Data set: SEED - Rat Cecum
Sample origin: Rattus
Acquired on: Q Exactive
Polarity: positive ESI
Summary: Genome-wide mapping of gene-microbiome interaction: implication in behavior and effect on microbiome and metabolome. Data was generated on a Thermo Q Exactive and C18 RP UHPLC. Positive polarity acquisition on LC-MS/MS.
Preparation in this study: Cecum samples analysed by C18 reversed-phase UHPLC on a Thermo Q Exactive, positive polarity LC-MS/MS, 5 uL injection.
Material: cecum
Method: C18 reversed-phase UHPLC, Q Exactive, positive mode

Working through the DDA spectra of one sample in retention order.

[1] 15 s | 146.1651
58.066	58 C3H8N+
60.081	32
72.081	1000 C4H10N+ (*CCCCN)
75.092	64 C3H11N2+
84.081	61
87.044	62
112.112	272
129.138	127 C7H17N2+
146.165	100 precursor
Assignment: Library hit: spermidine; C7H19N3; [M+H]+; NCCCCNCCCN.

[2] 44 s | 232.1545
60.081	115 C3H10N+
74.060	118 C3H8NO+
85.028	1000 C4H5O2+
173.080	121 C8H13O4+
232.154	278 precursor
Assignment: Fragments are those of a acylcarnitine. Mass fits CAR 4:0, C11H21NO4, as [M+H]+.

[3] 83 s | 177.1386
75.995	34
91.054	41 C7H7+
119.049	92
134.096	408 C9H12N+
143.035	36
177.138	1000 precursor
Assignment: Ion formula C11H17N2+; adduct and structure open. (p = 1.00).
Candidates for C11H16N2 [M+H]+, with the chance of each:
  1-methyl-3-phenylpiperazine, CN1CCNC(c2ccccc2)C1 0.15
  1-(3-Methylphenyl)piperazine, Cc1cccc(N2CCNCC2)c1 0.10
  1-(4-methylphenyl)piperazine, Cc1ccc(N2CCNCC2)cc1 0.03
  something else 0.72

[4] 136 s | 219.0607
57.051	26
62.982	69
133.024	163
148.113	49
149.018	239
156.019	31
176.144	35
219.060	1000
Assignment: Unknown.

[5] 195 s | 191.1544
133.065	68
148.112	737 C10H14N+
162.055	196
163.058	97
174.128	116 C12H16N+
191.154	1000 precursor
Assignment: Likely formula C12H18N2 ([M+H]+, ion C12H19N2+). (p = 0.90).
Candidates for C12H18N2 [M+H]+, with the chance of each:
  1-(3,4-dimethylphenyl)piperazine, Cc1ccc(N2CCNCC2)cc1C 0.12
  1-(3,5-dimethylphenyl)piperazine, Cc1cc(C)cc(N2CCNCC2)c1 0.06
  1-(2,3-dimethylphenyl)piperazine, Cc1cccc(N2CCNCC2)c1C 0.03
  something else 0.79

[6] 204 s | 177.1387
54.931	20
58.066	38 C3H8N+
88.973	25
91.054	25 C7H7+
119.049	154
122.092	25
134.096	324 C9H12N+
145.028	41
147.914	25
177.138	1000 precursor
Assignment: Ion formula C11H17N2+; adduct and structure open. (p = 1.00).
Candidates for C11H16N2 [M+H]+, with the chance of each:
  1-methyl-3-phenylpiperazine, CN1CCNC(c2ccccc2)C1 0.15
  1-(3-Methylphenyl)piperazine, Cc1cccc(N2CCNCC2)c1 0.10
  1-(4-methylphenyl)piperazine, Cc1ccc(N2CCNCC2)cc1 0.03
  something else 0.72

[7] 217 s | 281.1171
133.065	1000 C9H9O+
149.060	47 C9H9O2+
157.844	33
256.130	33
263.107	191 C18H15O2+
281.117	203 precursor
Assignment: Ion formula C18H17O3+; adduct and structure open. (p = 0.98)

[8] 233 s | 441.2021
100.107	34
145.029	222 C9H5O2+
177.055	1000 C10H9O3+ feruloyl acylium
265.155	210 C14H21N2O3+ (*NCCCCNC(=O)C=Cc1ccc(O)c(OC)c1)
Assignment: C24H28N2O6, seen as [M+H]+; assigned to Diferuloyl putrescine, COc1cc(C=CC(=O)NCCCCNC(=O)C=Cc2ccc(O)c(OC)c2)ccc1O. (p = 0.94).
Candidates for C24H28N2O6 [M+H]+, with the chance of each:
  Diferuloyl putrescine, COc1cc(C=CC(=O)NCCCCNC(=O)C=Cc2ccc(O)c(OC)c2)ccc1O 0.94
  something else 0.06

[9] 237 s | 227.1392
69.034	44 C4H5O+
86.060	78 C4H8NO+
97.028	183 C5H5O2+
114.055	84 C5H8NO2+
129.066	125 C5H9N2O2+
132.065	35
157.061	1000 C6H9N2O3+
158.065	44
227.139	62 precursor
Assignment: Likely formula C11H18N2O3 ([M+H]+, ion C11H19N2O3+). Class: Azolidines. (p = 0.98).
Candidates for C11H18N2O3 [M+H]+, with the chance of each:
  pentobarbital, CCCC(C)C1(CC)C(=O)NC(=O)NC1=O 0.30
  5-ethyl-5-pentan-3-yl-1,3-diazinane-2,4,6-trione, CCC(CC)C1(CC)C(=O)NC(=O)NC1=O 0.06
  Amobarbital, CCC1(CCC(C)C)C(=O)N=C(O)NC1=O 0.06
  5-ethyl-1-pentan-2-yl-1,3-diazinane-2,4,6-trione, CCCC(C)N1C(=O)NC(=O)C(CC)C1=O 0.05
  something else 0.53

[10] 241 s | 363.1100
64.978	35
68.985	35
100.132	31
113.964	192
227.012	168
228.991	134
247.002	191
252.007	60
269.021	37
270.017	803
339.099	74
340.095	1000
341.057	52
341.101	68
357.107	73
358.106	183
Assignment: Unknown.

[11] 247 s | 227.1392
69.034	37
86.060	70 C4H8NO+
97.028	151 C5H5O2+
114.055	86 C5H8NO2+
129.066	109 C5H9N2O2+
157.061	1000 C6H9N2O3+
158.065	40
227.139	61 precursor
Assignment: Likely formula C11H18N2O3 ([M+H]+, ion C11H19N2O3+). (p = 0.98).
Candidates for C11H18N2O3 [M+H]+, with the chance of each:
  pentobarbital, CCCC(C)C1(CC)C(=O)NC(=O)NC1=O 0.30
  5-ethyl-5-pentan-3-yl-1,3-diazinane-2,4,6-trione, CCC(CC)C1(CC)C(=O)NC(=O)NC1=O 0.06
  Amobarbital, CCC1(CCC(C)C)C(=O)N=C(O)NC1=O 0.06
  5-ethyl-1-pentan-2-yl-1,3-diazinane-2,4,6-trione, CCCC(C)N1C(=O)NC(=O)C(CC)C1=O 0.05
  something else 0.53

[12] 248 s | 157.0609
68.997	48 C3HO2+
69.034	138 C4H5O+
74.938	35
86.060	202 C4H8NO+
97.028	1000 C5H5O2+
98.032	33
114.055	261 C5H8NO2+
115.964	88
129.066	219 C5H9N2O2+
132.066	58
157.061	829 precursor
Assignment: Ion formula C6H9N2O3+; adduct and structure open. Class: Diazines. Possibly formed in the source. (p = 1.00)
